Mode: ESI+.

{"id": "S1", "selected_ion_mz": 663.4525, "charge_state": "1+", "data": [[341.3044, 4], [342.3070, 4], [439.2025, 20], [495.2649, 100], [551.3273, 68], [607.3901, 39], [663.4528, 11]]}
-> Level 2: Tris(2,4-di-tert-butylphenyl)phosphate | C42H63O4P | [M+H]+ | CC(C)(C)c1ccc(OP(=O)(Oc2ccc(C(C)(C)C)cc2C(C)(C)C)Oc2ccc(C(C)(C)C)cc2C(C)(C)C)c(C(C)(C)C)c1 Regioisomers cannot be ruled out by MS2. It comes off at 15.8 min. Energy setting: 25.
Fragment ions: 663.4528 C42H64O4P+ precursor | 607.3901 C38H56O4P+ (loss of C4H8) | 551.3273 C34H48O4P+ | 495.2649 C30H40O4P+ | 439.2025 C26H32O4P+

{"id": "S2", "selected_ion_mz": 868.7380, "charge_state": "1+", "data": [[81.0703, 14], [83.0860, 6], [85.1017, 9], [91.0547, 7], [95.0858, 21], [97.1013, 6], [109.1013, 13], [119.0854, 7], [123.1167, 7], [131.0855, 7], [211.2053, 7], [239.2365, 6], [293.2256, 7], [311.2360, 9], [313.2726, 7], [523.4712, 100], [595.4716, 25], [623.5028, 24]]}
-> triacylglycerol; TG 52:6; C55H94O6; [M+NH4]+. It comes off at 15.9 min. Energy setting: 25.
Fragment ions: 623.5028 C41H67O4+ | 595.4716 C39H63O4+ | 523.4712 C33H63O4+ | 293.2256 C22H29+ | 239.2365 C16H31O+ | 211.2053 C14H27O+ | 131.0855 C10H11+ | 123.1167 C9H15+ | 119.0854 C9H11+ | 109.1013 C8H13+ | 97.1013 C7H13+ | 95.0858 C7H11+ | 91.0547 C7H7+ | 85.1017 C6H13+ | 83.0860 C6H11+ | 81.0703 C6H9+

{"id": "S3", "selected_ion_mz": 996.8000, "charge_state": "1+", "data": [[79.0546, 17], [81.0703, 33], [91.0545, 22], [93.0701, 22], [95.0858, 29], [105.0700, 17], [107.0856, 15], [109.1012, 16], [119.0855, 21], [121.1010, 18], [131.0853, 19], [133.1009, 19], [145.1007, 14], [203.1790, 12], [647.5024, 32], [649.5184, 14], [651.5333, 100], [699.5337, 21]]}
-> triacylglycerol; TG 62:12; C65H102O6; [M+NH4]+. It comes off at 15.8 min. Energy setting: 25.
Fragment ions: 699.5337 C47H71O4+ | 651.5333 C43H71O4+ | 649.5184 C43H69O4+ | 647.5024 C43H67O4+ | 203.1790 C15H23+ | 145.1007 C11H13+ | 133.1009 C10H13+ | 131.0853 C10H11+ | 121.1010 C9H13+ | 119.0855 C9H11+ | 109.1012 C8H13+ | 107.0856 C8H11+ | 105.0700 C8H9+ | 95.0858 C7H11+ | 93.0701 C7H9+ | 91.0545 C7H7+ | 81.0703 C6H9+ | 79.0546 C6H7+

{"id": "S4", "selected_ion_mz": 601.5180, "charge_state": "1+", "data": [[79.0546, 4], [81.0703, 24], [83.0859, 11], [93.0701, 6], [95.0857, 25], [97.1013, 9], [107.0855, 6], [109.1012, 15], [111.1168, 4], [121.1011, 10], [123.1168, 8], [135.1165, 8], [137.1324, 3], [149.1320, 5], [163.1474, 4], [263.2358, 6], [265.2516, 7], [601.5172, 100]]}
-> Ion C39H69O4+, likely [M+H-H2O]+ of C39H70O5; structure open. Estimated probability 0.95. It comes off at 15.8 min. Energy setting: 25.
Fragment ions: 601.5172 C39H69O4+ precursor | 149.1320 C11H17+ | 137.1324 C10H17+ | 135.1165 C10H15+ | 123.1168 C9H15+ | 121.1011 C9H13+ | 111.1168 C8H15+ | 109.1012 C8H13+ | 107.0855 C8H11+ | 97.1013 C7H13+ | 95.0857 C7H11+ | 93.0701 C7H9+ | 83.0859 C6H11+ | 81.0703 C6H9+ | 79.0546 C6H7+

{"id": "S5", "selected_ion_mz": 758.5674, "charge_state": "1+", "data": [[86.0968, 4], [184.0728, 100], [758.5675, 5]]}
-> [M+H]+ of PC 34:2, C42H80NO8P. Estimated probability 0.99. It comes off at 15.8 min. Energy setting: 25.
Fragment ions: 758.5675 C42H81NO8P+ precursor | 184.0728 C5H15NO4P+

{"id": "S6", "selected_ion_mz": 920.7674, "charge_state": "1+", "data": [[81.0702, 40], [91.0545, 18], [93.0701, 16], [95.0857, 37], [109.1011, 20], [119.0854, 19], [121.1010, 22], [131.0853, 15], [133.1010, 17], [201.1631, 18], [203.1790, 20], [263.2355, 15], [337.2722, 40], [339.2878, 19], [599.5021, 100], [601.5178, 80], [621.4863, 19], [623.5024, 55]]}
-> The ion is C57H103NNaO6+. Another ion of the same compound would help confirm this. Estimated probability 0.98. It comes off at 15.8 min. Energy setting: 25.
Fragment ions: 621.4863 C39H66NaO4+ | 339.2878 C19H40NaO3+ | 337.2722 C19H38NaO3+ | 263.2355 C16H32NaO+ | 203.1790 C15H23+ | 133.1010 C10H13+ | 131.0853 C10H11+ | 121.1010 C9H13+ | 119.0854 C9H11+ | 109.1011 C8H13+ | 95.0857 C7H11+ | 93.0701 C7H9+ | 91.0545 C7H7+ | 81.0702 C6H9+

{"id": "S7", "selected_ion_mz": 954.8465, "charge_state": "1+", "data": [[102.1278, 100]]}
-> The ion is C61H112NO6+. Estimated probability 0.91. It comes off at 15.8 min. Energy setting: 25.

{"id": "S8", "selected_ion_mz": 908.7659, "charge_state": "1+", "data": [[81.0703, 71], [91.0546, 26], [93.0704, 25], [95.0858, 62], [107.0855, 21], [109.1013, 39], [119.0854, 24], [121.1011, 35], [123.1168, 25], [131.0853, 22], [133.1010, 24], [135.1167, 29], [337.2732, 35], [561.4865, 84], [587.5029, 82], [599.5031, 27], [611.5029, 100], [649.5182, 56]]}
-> [M+NH4]+ of TG 55:7, C58H98O6 (rule-based lipid annotation). It comes off at 15.9 min. Energy setting: 25.
Fragment ions: 649.5182 C43H69O4+ | 611.5029 C40H67O4+ | 599.5031 C39H67O4+ | 587.5029 C38H67O4+ | 561.4865 C36H65O4+ | 337.2732 C21H37O3+ | 135.1167 C10H15+ | 133.1010 C10H13+ | 131.0853 C10H11+ | 123.1168 C9H15+ | 121.1011 C9H13+ | 119.0854 C9H11+ | 109.1013 C8H13+ | 107.0855 C8H11+ | 95.0858 C7H11+ | 93.0704 C7H9+ | 91.0546 C7H7+ | 81.0703 C6H9+

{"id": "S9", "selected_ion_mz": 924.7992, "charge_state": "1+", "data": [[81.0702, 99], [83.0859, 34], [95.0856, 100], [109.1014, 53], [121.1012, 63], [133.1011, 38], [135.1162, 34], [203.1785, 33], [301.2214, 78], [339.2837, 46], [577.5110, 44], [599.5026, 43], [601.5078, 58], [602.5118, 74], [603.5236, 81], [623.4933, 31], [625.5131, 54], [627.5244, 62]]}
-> The ion is C59H106NO6+. Estimated probability 0.97. It comes off at 15.9 min. Energy setting: 25.
Fragment ions: 627.5244 C40H69NO4+• | 623.4933 C40H65NO4+• | 603.5236 C38H69NO4+• | 601.5078 C38H67NO4+• | 599.5026 C39H67O4+ | 135.1162 C10H15+ | 133.1011 C10H13+ | 121.1012 C9H13+ | 109.1014 C8H13+ | 95.0856 C7H11+ | 83.0859 C6H11+ | 81.0702 C6H9+

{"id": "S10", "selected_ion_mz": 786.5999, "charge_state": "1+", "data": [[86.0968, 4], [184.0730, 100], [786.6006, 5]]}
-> The ion is C44H85NO8P+. Class: Glycerophospholipids. Estimated probability 1.00. It comes off at 15.7 min. Energy setting: 25.
Fragment ions: 786.6006 C44H85NO8P+ precursor | 184.0730 C5H15NO4P+

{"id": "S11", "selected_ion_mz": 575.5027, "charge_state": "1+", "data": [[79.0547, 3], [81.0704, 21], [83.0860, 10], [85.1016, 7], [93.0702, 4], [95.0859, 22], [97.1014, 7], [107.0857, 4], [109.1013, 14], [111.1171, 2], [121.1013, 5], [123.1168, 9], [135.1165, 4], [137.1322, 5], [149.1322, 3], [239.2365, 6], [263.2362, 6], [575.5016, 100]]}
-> The ion is C37H67O4+. Estimated probability 1.00. It comes off at 15.8 min. Energy setting: 25.
Fragment ions: 575.5016 C37H67O4+ precursor | 263.2362 C18H31O+ | 239.2365 C16H31O+ | 149.1322 C11H17+ | 137.1322 C10H17+ | 135.1165 C10H15+ | 123.1168 C9H15+ | 121.1013 C9H13+ | 111.1171 C8H15+ | 109.1013 C8H13+ | 107.0857 C8H11+ | 97.1014 C7H13+ | 95.0859 C7H11+ | 93.0702 C7H9+ | 85.1016 C6H13+ | 83.0860 C6H11+ | 81.0704 C6H9+ | 79.0547 C6H7+

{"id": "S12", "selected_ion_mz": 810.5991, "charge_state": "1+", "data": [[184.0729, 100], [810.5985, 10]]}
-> Ion C46H85NO8P+, likely [M+H]+ of C46H84NO8P; structure open. Class: Glycerophospholipids. Estimated probability 1.00. It comes off at 15.9 min. Energy setting: 25.
Fragment ions: 810.5985 C46H85NO8P+ precursor | 184.0729 C5H15NO4P+

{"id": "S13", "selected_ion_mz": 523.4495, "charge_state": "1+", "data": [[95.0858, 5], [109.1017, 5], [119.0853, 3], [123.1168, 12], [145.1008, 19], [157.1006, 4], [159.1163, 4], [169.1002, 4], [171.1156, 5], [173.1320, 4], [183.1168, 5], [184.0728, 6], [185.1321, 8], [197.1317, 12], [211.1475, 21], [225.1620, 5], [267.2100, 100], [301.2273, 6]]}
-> The ion is C36H59O2+. Estimated probability 0.96. It comes off at 15.8 min. Energy setting: 25.
Fragment ions: 267.2100 C20H27+ | 211.1475 C16H19+ | 185.1321 C14H17+ | 183.1168 C14H15+ | 145.1008 C11H13+ | 123.1168 C9H15+ | 109.1017 C8H13+ | 95.0858 C7H11+
Candidates, with the chance of each: CCCCCCCCCCCCCCCC(=O)OCC=C(C)C=CC=C(C)C#CC1=C(C)CCCC1(C)C as [M+H]+ (in silico) (0.07) | CCCCCCCCCCCCCCCC(=O)OCC=C(C)C(O)C#CC(C)=CCC1=C(C)CCCC1(C)C as [M+H-H2O]+ (0.03) | something else (0.90)

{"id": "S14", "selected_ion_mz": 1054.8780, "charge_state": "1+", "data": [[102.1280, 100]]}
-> No confident match or formula. It comes off at 15.8 min. Energy setting: 25.

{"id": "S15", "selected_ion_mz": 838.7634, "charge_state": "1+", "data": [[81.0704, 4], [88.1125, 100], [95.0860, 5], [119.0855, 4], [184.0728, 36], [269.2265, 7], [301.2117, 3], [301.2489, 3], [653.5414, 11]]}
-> Not annotated. It comes off at 15.9 min. Energy setting: 25.

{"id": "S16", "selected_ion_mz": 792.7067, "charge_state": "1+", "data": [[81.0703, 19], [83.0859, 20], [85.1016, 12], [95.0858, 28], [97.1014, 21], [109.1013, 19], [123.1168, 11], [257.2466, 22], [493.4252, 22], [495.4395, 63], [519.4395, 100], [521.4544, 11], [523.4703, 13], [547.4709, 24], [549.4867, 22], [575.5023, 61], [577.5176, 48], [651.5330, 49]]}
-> [M+NH4]+ of TG 46:2, C49H90O6 (rule-based lipid annotation). Sum composition; the individual chains are not resolved. It comes off at 15.8 min. Energy setting: 25.
Fragment ions: 577.5176 C37H69O4+ | 575.5023 C37H67O4+ | 549.4867 C35H65O4+ | 547.4709 C35H63O4+ | 519.4395 C33H59O4+ | 495.4395 C31H59O4+ | 493.4252 C31H57O4+ | 123.1168 C9H15+ | 109.1013 C8H13+ | 97.1014 C7H13+ | 95.0858 C7H11+ | 85.1016 C6H13+ | 83.0859 C6H11+ | 81.0703 C6H9+

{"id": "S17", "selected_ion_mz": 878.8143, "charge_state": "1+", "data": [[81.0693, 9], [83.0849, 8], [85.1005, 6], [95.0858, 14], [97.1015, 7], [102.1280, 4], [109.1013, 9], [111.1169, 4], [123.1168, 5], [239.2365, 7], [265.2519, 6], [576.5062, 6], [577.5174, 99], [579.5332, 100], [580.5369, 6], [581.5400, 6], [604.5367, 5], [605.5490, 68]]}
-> [M+NH4]+ of TG 52:1, C55H104O6 (rule-based lipid annotation). It comes off at 15.8 min. Energy setting: 25.
Fragment ions: 605.5490 C39H73O4+ | 579.5332 C37H71O4+ | 577.5174 C37H69O4+ | 265.2519 C18H33O+ | 239.2365 C16H31O+ | 123.1168 C9H15+ | 109.1013 C8H13+ | 97.1015 C7H13+ | 95.0858 C7H11+ | 85.1005 C6H13+ | 83.0849 C6H11+ | 81.0693 C6H9+

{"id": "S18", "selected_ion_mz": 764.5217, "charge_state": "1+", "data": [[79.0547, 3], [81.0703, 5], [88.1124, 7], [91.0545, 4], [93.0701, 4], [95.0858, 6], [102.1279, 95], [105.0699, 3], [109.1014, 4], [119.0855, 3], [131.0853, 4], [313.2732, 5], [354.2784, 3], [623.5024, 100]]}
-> Lipid: PE 38:6 (C43H74NO8P, [M+H]+). It comes off at 15.8 min. Energy setting: 25.
Fragment ions: 313.2732 C19H37O3+ | 131.0853 C10H11+ | 109.1014 C8H13+ | 102.1279 C6H16N+ | 95.0858 C7H11+ | 88.1124 C5H14N+ | 81.0703 C6H9+

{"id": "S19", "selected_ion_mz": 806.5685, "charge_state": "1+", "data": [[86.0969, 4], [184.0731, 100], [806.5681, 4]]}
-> [M+H]+ of PC 38:6, C46H80NO8P. Estimated probability 0.97. It comes off at 15.9 min. Energy setting: 25.
Fragment ions: 806.5681 C46H81NO8P+ precursor | 184.0731 C5H15NO4P+ | 86.0969 C5H12N+

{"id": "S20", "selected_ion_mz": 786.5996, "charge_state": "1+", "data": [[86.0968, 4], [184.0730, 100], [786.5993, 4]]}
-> The ion is C44H85NO8P+. Estimated probability 1.00. It comes off at 15.9 min. Energy setting: 25.
Fragment ions: 786.5993 C44H85NO8P+ precursor | 184.0730 C5H15NO4P+

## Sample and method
Species: Mus musculus
Acquired on: Thermo Q Exactive Plus Orbitrap
Method: positive mode, reversed phase C18
Treatment: 24 h fasting then N-acetylcysteine
Material: liver
Genotype: wild type
Time: 3 h NAC
Sample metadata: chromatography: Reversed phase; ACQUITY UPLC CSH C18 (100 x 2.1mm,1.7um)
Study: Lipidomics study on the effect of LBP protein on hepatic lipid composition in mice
